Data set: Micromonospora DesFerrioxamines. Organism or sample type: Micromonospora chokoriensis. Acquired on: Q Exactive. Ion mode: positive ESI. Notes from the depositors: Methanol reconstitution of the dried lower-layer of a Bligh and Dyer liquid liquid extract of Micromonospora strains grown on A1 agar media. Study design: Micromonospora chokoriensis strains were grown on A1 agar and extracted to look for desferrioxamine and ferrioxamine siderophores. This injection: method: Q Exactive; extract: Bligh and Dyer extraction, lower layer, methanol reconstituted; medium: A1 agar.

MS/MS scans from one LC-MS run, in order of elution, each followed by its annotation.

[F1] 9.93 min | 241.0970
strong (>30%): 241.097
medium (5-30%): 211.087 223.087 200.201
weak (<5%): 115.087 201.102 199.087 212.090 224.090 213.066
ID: Likely formula C14H12N2O2 ([M+H]+, ion C14H13N2O2+). Confidence 0.95.
Chance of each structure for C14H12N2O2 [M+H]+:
- 3-hydroxy-1-(9H-pyrido[3,4-b]indol-1-yl)propan-1-one, O=C(CCO)c1nccc2c1[nH]c1ccccc12 (in silico) (21%)
- not listed (79%)
Peak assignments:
- 241.097: C14H13N2O2+ (precursor)
- 223.087: C14H11N2O+ (H2O lost)
- 213.066: C12H9N2O2+ (C2H4 lost)
- 211.087: C13H11N2O+ (CH2O lost)
- 199.087: C12H11N2O+ (C2H2O lost)

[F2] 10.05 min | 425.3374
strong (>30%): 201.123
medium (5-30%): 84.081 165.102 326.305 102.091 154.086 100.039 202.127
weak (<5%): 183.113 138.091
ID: Ion formula probably C24H45N2O4+. Confidence 0.51.
Peak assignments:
- 326.305: C20H40NO2+ (C4H5NO2 lost)
- 201.123: C9H17N2O3+
- 165.102: C9H13N2O+
- 154.086: C8H12NO2+
- 102.091: C5H12NO+
- 100.039: C4H6NO2+
- 84.081: C5H10N+

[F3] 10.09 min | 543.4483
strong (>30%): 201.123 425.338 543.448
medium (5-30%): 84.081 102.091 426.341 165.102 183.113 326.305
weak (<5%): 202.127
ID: Likely formula C29H58N4O5 ([M+H]+, ion C29H59N4O5+). Confidence 0.98.
Chance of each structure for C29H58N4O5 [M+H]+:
- CC(C)CCCCCCCCCCCC(=O)N(O)CCCCCNC(=O)CCC(=O)N(O)CCCCCN (in silico) (16%)
- CCCCCCCCCCCCCCC(=O)N(O)CCCCCNC(=O)CCC(=O)N(O)CCCCCN (in silico) (3%)
- not listed (81%)
Peak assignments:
- 543.448: C29H59N4O5+ (precursor)
- 425.338: C24H45N2O4+ (C5H14N2O lost)
- 326.305: C20H40NO2+
- 201.123: C9H17N2O3+
- 183.113: C9H15N2O2+
- 165.102: C9H13N2O+
- 102.091: C5H12NO+
- 84.081: C5H10N+

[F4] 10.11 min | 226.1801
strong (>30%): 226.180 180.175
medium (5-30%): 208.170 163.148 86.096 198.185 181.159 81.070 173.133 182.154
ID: Ion formula C13H24NO2+; adduct and structure open. Confidence 0.99.
Peak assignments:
- 226.180: C13H24NO2+ (precursor)
- 208.170: C13H22NO+ (H2O lost)
- 198.185: C12H24NO+ (CO lost)
- 182.154: C11H20NO+ (C2H4O lost)
- 181.159: C12H21O+ (CH3NO lost)
- 180.175: C12H22N+ (CH2O2 lost)
- 173.133: C13H17+ (2 H2O + NH3 lost)
- 163.148: C12H19+ (CH5NO2 lost)
- 86.096: C5H12N+ (C8H12O2 lost)
- 81.070: C6H9+ (C7H15NO2 lost)

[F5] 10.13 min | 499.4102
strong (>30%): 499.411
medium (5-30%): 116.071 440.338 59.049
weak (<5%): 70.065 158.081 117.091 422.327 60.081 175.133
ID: Formula only (level 4): ion C28H55N2O5+; adduct uncertain.
Peak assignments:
- 499.411: C28H55N2O5+ (precursor)
- 440.338: C25H46NO5+ (C3H9N lost)
- 422.327: C25H44NO4+ (C3H11NO lost)
- 175.133: C9H19O3+
- 158.081: C7H12NO3+
- 117.091: C6H13O2+
- 116.071: C5H10NO2+
- 70.065: C4H8N+
- 60.081: C3H10N+
- 59.049: C3H7O+

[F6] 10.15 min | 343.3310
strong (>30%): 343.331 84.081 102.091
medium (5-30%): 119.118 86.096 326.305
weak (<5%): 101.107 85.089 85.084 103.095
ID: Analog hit: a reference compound | CCCCCCCCCCCCCCC(=O)NC(CCCCN)C(=O)O | [M+H]+ | delta -27.9949 | -CO. That gives C20H42N2O2 ([M+H]+).
Peak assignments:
- 343.331: C20H43N2O2+ (precursor)
- 119.118: C5H15N2O+
- 102.091: C5H12NO+
- 101.107: C5H13N2+
- 84.081: C5H10N+

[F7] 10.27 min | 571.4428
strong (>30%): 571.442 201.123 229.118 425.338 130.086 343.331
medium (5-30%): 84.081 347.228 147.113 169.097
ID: Likely formula C30H58N4O6 ([M+H]+, ion C30H59N4O6+). Confidence 0.98.
Peak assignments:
- 571.442: C30H59N4O6+ (precursor)
- 425.338: C24H45N2O4+ (C6H14N2O2 lost)
- 347.228: C15H31N4O5+
- 343.331: C20H43N2O2+
- 229.118: C10H17N2O4+
- 201.123: C9H17N2O3+
- 169.097: C8H13N2O2+
- 147.113: C6H15N2O2+
- 130.086: C6H12NO2+
- 84.081: C5H10N+

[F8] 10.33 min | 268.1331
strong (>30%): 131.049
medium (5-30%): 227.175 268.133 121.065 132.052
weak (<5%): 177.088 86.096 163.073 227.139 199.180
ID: Ion formula C17H18NO2+; adduct and structure open. Likely class: Cinnamic acids and derivatives. Confidence 0.98.
Peak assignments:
- 268.133: C17H18NO2+ (precursor)
- 131.049: C9H7O+ (C8H11NO lost)
- 121.065: C8H9O+ (C9H9NO lost)

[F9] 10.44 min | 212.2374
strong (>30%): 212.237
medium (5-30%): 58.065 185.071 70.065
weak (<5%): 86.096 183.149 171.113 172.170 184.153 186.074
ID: Ion formula C14H30N+; adduct and structure open. Confidence 0.94.
Peak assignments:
- 212.237: C14H30N+ (precursor)
- 86.096: C5H12N+ (C9H18 lost)
- 70.065: C4H8N+ (C10H22 lost)
- 58.065: C3H8N+ (C11H22 lost)

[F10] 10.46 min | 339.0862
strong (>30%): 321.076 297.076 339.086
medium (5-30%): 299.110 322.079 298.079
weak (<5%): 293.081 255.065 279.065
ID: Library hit: Rabelomycin; C19H14O6; [M+H]+; C1(=O)c2cccc(O)c2C(=O)c2c(O)cc3c(c21)C(=O)CC(C)(O)C3.
Peak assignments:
- 339.086: C19H15O6+ (precursor)
- 321.076: C19H13O5+ (H2O lost)
- 297.076: C17H13O5+ (C2H2O lost)
- 293.081: C18H13O4+ (CH2O2 lost)
- 279.065: C17H11O4+ (C2H4O2 lost)
- 255.065: C15H11O4+ (C4H4O2 lost)

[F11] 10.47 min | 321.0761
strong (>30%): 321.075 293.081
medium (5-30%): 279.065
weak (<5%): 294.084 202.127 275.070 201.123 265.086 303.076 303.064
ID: Ion formula C19H13O5+; adduct and structure open. Confidence 1.00. Possibly an in-source product of F10.
Peak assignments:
- 321.075: C19H13O5+ (precursor)
- 293.081: C18H13O4+ (CO lost)
- 279.065: C17H11O4+ (C2H2O lost)
- 275.070: C18H11O3+ (CH2O2 lost)
- 265.086: C17H13O3+ (C2O2 lost)

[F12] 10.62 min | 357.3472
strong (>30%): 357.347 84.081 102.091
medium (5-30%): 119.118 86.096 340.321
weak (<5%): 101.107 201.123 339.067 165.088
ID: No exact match. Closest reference: Lys-C16:0, CCCCCCCCCCCCCCCC(=O)NC(CCCCN)C(=O)O ([M+H]+ 385.3425), shifted by -27.9949 (-CO). Ion C21H45N2O2+, neutral C21H44N2O2. Treat the relationship as a lead only.
Peak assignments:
- 357.347: C21H45N2O2+ (precursor)
- 119.118: C5H15N2O+
- 102.091: C5H12NO+
- 101.107: C5H13N2+
- 84.081: C5H10N+

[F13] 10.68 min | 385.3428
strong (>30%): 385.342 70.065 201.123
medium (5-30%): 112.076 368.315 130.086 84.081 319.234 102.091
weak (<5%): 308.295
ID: Ion formula C22H45N2O3+; adduct and structure open. Confidence 0.99.
Peak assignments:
- 385.342: C22H45N2O3+ (precursor)
- 368.315: C22H42NO3+ (NH3 lost)
- 308.295: C20H38NO+ (C2H7NO2 lost)
- 201.123: C9H17N2O3+ (C13H28 lost)
- 130.086: C6H12NO2+
- 112.076: C6H10NO+
- 102.091: C5H12NO+
- 84.081: C5H10N+
- 70.065: C4H8N+

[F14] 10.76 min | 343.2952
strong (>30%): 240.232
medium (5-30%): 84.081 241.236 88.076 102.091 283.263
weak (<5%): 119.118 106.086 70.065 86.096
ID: Ion formula C19H39N2O3+; adduct and structure open. Likely class: Carboxylic acids and derivatives. Confidence 1.00.
Peak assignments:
- 283.263: C18H35O2+ (CH4N2O lost)
- 240.232: C15H30NO+ (C4H9NO2 lost)
- 119.118: C5H15N2O+
- 102.091: C5H12NO+
- 88.076: C4H10NO+
- 84.081: C5H10N+

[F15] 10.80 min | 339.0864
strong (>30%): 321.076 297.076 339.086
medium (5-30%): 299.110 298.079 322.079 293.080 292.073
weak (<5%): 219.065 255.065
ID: C19H14O6, seen as [M+H]+. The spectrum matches Rabelomycin, CC1(O)CC(=O)c2c(cc(O)c3c2C(=O)c2cccc(O)c2C3=O)C1 (MSI level 2).
Peak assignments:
- 339.086: C19H15O6+ (precursor)
- 321.076: C19H13O5+ (H2O lost)
- 297.076: C17H13O5+ (C2H2O lost)
- 293.080: C18H13O4+ (CH2O2 lost)
- 255.065: C15H11O4+ (C4H4O2 lost)

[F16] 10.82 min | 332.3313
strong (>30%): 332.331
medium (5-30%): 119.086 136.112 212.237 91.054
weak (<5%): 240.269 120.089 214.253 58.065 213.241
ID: Ion formula C23H42N+; adduct and structure open. Confidence 1.00.
Peak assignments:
- 332.331: C23H42N+ (precursor)
- 240.269: C16H34N+ (C7H8 lost)
- 212.237: C14H30N+ (C9H12 lost)
- 136.112: C9H14N+ (C14H28 lost)
- 119.086: C9H11+
- 91.054: C7H7+

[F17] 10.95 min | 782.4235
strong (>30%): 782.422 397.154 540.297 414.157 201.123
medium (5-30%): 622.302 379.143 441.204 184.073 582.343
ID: No confident match or formula.

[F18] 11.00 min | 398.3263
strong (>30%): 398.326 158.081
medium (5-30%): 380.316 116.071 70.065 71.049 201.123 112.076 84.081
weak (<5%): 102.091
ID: Ion formula probably C23H44NO4+. Confidence 0.63.
Peak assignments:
- 398.326: C23H44NO4+ (precursor)
- 380.316: C23H42NO3+ (H2O lost)
- 158.081: C7H12NO3+
- 116.071: C5H10NO2+
- 112.076: C6H10NO+
- 102.091: C5H12NO+
- 84.081: C5H10N+
- 71.049: C4H7O+
- 70.065: C4H8N+

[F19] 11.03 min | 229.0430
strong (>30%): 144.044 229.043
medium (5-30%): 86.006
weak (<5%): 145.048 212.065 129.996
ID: Likely formula C12H8N2OS ([M+H]+, ion C12H9N2OS+). Confidence 0.99.
Chance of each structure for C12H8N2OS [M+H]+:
- Indothiazinone, O=C(c1nccs1)c1c[nH]c2ccccc12 (30%)
- O=C(c1cncs1)c1c[nH]c2ccccc12 (in silico) (6%)
- not listed (64%)
Peak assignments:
- 229.043: C12H9N2OS+ (precursor)
- 144.044: C9H6NO+ (C3H3NS lost)
- 86.006: C3H4NS+ (C9H5NO lost)

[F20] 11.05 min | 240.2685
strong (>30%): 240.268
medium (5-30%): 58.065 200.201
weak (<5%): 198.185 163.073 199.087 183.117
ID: Ion formula C16H34N+; adduct and structure open. Confidence 0.97.
Peak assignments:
- 240.268: C16H34N+ (precursor)
- 58.065: C3H8N+ (C13H26 lost)

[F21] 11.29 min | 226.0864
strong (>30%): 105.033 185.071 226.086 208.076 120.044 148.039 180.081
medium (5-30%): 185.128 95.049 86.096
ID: Ion formula C14H12NO2+; adduct and structure open. Confidence 1.00.
Peak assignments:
- 226.086: C14H12NO2+ (precursor)
- 208.076: C14H10NO+ (H2O lost)
- 180.081: C13H10N+ (CH2O2 lost)
- 148.039: C8H6NO2+ (C6H6 lost)
- 120.044: C7H6NO+ (C7H6O lost)
- 105.033: C7H5O+ (C7H7NO lost)
- 95.049: C6H7O+ (C8H5NO lost)

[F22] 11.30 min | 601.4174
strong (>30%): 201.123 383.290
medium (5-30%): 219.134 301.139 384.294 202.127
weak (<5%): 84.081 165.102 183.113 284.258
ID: Likely formula C30H56N4O8 ([M+H]+, ion C30H57N4O8+). Likely class: Fatty Acyls. Confidence 0.94.
Chance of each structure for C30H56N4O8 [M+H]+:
- tenacibactin H, CC(C)CCCCCCCCC(=O)N(O)CCCCCNC(=O)CCC(=O)N(O)CCCCCNC(=O)CCC(=O)O (9%)
- CCCCCCCCCCCC(=O)N(O)CCCCCNC(=O)CCC(=O)N(O)CCCCCNC(=O)CCC(=O)O (in silico) (3%)
- not listed (88%)
Peak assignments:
- 383.290: C21H39N2O4+
- 301.139: C13H21N2O6+
- 219.134: C9H19N2O4+
- 201.123: C9H17N2O3+
- 84.081: C5H10N+

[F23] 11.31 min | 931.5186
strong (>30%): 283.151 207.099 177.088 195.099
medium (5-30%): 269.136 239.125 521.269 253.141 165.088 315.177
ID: Unassigned.

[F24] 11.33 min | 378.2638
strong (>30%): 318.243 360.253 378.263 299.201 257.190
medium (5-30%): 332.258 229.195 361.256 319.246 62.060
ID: Ion formula C22H36NO4+; adduct and structure open. Confidence 0.99.
Peak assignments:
- 378.263: C22H36NO4+ (precursor)
- 360.253: C22H34NO3+ (H2O lost)
- 332.258: C21H34NO2+ (CH2O2 lost)
- 318.243: C20H32NO2+ (C2H4O2 lost)
- 299.201: C20H27O2+ (C2H9NO2 lost)
- 257.190: C18H25O+ (C4H11NO3 lost)
- 229.195: C17H25+ (C5H11NO4 lost)
- 62.060: C2H8NO+

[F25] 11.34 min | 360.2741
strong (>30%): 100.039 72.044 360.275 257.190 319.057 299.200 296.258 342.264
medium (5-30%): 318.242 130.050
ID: Likely formula C19H37NO5 ([M+H]+, ion C19H38NO5+). Confidence 0.95.
Peak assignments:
- 360.275: C19H38NO5+ (precursor)
- 342.264: C19H36NO4+ (H2O lost)
- 296.258: C18H34NO2+ (CH2O2 + H2O lost)
- 257.190: C18H25O+ (CH13NO4 lost)
- 130.050: C5H8NO3+
- 100.039: C4H6NO2+
- 72.044: C3H6NO+

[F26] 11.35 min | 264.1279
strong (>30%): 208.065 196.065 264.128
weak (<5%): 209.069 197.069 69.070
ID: Likely formula C12H17N5S ([M+H]+, ion C12H18N5S+). Confidence 0.99.
Chance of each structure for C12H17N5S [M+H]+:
- CSc1nc(NCC=C(C)C)c2ncn(C)c2n1 (50%)
- CSc1nc(NCC=C(C)C)c2c(ncn2C)n1 (9%)
- CSc1nc(NCC=C(C)C)c2n[nH]c(C)c2n1 (3%)
- not listed (38%)
Peak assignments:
- 264.128: C12H18N5S+ (precursor)
- 208.065: C8H10N5S+ (C4H8 lost)
- 196.065: C7H10N5S+ (C5H8 lost)

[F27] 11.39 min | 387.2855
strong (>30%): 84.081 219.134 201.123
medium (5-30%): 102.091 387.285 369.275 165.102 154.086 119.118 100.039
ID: Likely formula C20H38N2O5 ([M+H]+, ion C20H39N2O5+). Confidence 0.86.
Peak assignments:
- 387.285: C20H39N2O5+ (precursor)
- 369.275: C20H37N2O4+ (H2O lost)
- 219.134: C9H19N2O4+ (C11H20O lost)
- 201.123: C9H17N2O3+ (C11H22O2 lost)
- 165.102: C9H13N2O+
- 154.086: C8H12NO2+
- 119.118: C5H15N2O+
- 102.091: C5H12NO+
- 100.039: C4H6NO2+
- 84.081: C5H10N+

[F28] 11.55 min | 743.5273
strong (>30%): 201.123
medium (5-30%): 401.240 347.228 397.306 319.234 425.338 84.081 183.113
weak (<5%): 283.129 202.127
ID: Likely formula C37H70N6O9 ([M+H]+, ion C37H71N6O9+). Confidence 0.92.
Peak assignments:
- 425.338: C24H45N2O4+
- 401.240: C18H33N4O6+
- 347.228: C15H31N4O5+
- 319.234: C14H31N4O4+
- 283.129: C13H19N2O5+
- 201.123: C9H17N2O3+
- 183.113: C9H15N2O2+
- 84.081: C5H10N+

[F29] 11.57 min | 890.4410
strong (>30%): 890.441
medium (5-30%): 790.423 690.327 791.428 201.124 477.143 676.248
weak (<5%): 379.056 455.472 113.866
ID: Not annotated.

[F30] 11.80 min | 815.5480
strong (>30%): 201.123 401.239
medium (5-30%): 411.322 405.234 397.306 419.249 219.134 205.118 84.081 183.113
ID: C40H75N6O11+ fits the precursor and fragments; [M+H]+ of C40H74N6O11. Structure not assigned.
Peak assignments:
- 405.234: C17H33N4O7+
- 219.134: C9H19N2O4+
- 205.118: C8H17N2O4+
- 201.123: C9H17N2O3+
- 183.113: C9H15N2O2+
- 84.081: C5H10N+

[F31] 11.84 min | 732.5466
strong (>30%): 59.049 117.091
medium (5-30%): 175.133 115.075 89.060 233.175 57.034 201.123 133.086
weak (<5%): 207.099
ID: C36H74O13, seen as [M+NH4]+; assigned to PPG (12), CC(O)COC(C)COC(C)COC(C)COC(C)COC(C)COC(C)COC(C)COC(C)COC(C)COC(C)COC(C)CO. Confidence 0.93.
Chance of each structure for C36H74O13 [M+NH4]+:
- PPG (12), CC(O)COC(C)COC(C)COC(C)COC(C)COC(C)COC(C)COC(C)COC(C)COC(C)COC(C)COC(C)CO (93%)
- not listed (7%)
Peak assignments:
- 233.175: C12H25O4+
- 175.133: C9H19O3+
- 133.086: C6H13O3+
- 117.091: C6H13O2+
- 115.075: C6H11O2+
- 89.060: C4H9O2+ (piece *COC(C)CO)
- 59.049: C3H7O+
- 57.034: C3H5O+

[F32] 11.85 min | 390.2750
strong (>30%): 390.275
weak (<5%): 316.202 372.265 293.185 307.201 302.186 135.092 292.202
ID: Likely formula C22H35N3O3 ([M+H]+, ion C22H36N3O3+). Confidence 0.94.
Chance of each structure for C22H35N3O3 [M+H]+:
- CCC(C)(C)C(=O)Nc1cc(NC(=O)C(C)(C)C)cc(NC(=O)C(C)(C)C)c1 (14%)
- CC(C)(C)CC(=O)Nc1cc(NC(=O)C(C)(C)C)cc(NC(=O)C(C)(C)C)c1 (9%)
- not listed (77%)
Peak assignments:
- 390.275: C22H36N3O3+ (precursor)
- 372.265: C22H34N3O2+ (H2O lost)
- 316.202: C18H26N3O2+ (C4H10O lost)
- 307.201: C17H27N2O3+ (C5H9N lost)
- 302.186: C17H24N3O2+ (C5H12O lost)
- 293.185: C16H25N2O3+ (C6H11N lost)
- 292.202: C16H26N3O2+ (C6H10O lost)
- 135.092: C8H11N2+

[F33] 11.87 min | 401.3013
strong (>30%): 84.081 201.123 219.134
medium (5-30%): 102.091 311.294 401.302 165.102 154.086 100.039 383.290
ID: Formula C21H40N2O5 ([M+H]+), rings plus double bonds: 3. No structure assigned.
Peak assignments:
- 401.302: C21H41N2O5+ (precursor)
- 383.290: C21H39N2O4+ (H2O lost)
- 311.294: C20H39O2+ (CH2N2O3 lost)
- 219.134: C9H19N2O4+ (C12H22O lost)
- 201.123: C9H17N2O3+
- 165.102: C9H13N2O+
- 154.086: C8H12NO2+
- 102.091: C5H12NO+
- 100.039: C4H6NO2+
- 84.081: C5H10N+

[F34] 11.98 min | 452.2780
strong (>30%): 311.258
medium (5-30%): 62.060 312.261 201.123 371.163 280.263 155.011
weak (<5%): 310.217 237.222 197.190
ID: Level 3: LPE 16:1 | C21H42NO7P | [M+H]+.
Peak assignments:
- 311.258: C19H35O3+ (C2H8NO4P lost)
- 280.263: C18H34NO+ (C3H9O6P lost)
- 237.222: C16H29O+
- 155.011: C3H8O5P+
- 62.060: C2H8NO+

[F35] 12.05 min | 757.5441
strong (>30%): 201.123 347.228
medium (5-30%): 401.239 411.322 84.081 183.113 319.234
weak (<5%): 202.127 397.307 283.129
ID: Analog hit: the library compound | CCCCCCCCCCCCCC(=O)N(O)CCCCCNC(=O)CCC(=O)N(O)CCCCCNC(=O)CCC(=O)N(O)CCCCCN | [M+H]+ | delta +27.9949 | +CO. Ion C38H73N6O9+, neutral C38H72N6O9. The scaffold is a hypothesis.
Peak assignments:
- 401.239: C18H33N4O6+
- 347.228: C15H31N4O5+
- 201.123: C9H17N2O3+
- 183.113: C9H15N2O2+

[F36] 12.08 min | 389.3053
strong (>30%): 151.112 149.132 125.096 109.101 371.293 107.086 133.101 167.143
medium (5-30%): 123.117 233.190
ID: Ion formula C25H41O3+; adduct and structure open. Confidence 1.00.
Peak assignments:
- 371.293: C25H39O2+ (H2O lost)
- 233.190: C16H25O+ (C9H16O2 lost)
- 167.143: C11H19O+
- 151.112: C10H15O+
- 149.132: C11H17+
- 133.101: C10H13+
- 125.096: C8H13O+
- 123.117: C9H15+
- 109.101: C8H13+
- 107.086: C8H11+

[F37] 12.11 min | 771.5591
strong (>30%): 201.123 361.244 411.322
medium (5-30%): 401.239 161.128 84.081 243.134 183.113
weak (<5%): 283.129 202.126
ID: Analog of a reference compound (CCCCCCCCCCCCCC(=O)N(O)CCCCCNC(=O)CCC(=O)N(O)CCCCCNC(=O)CCC(=O)N(O)CCCCCN); mass difference +42.0106, +C2H2O. Likely C39H74N6O9, observed as [M+H]+. The formula is firmer than the structure.
Peak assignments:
- 401.239: C18H33N4O6+
- 283.129: C13H19N2O5+
- 243.134: C11H19N2O4+
- 201.123: C9H17N2O3+
- 183.113: C9H15N2O2+

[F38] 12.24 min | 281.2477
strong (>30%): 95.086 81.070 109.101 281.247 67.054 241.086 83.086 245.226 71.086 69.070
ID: Ion formula C18H33O2+; adduct and structure open. Confidence 1.00.
Peak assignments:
- 281.247: C18H33O2+ (precursor)
- 245.226: C18H29+ (2 H2O lost)
- 109.101: C8H13+ (C10H20O2 lost)
- 95.086: C7H11+ (C11H22O2 lost)
- 83.086: C6H11+ (C12H22O2 lost)
- 81.070: C6H9+
- 71.086: C5H11+
- 69.070: C5H9+
- 67.054: C5H7+
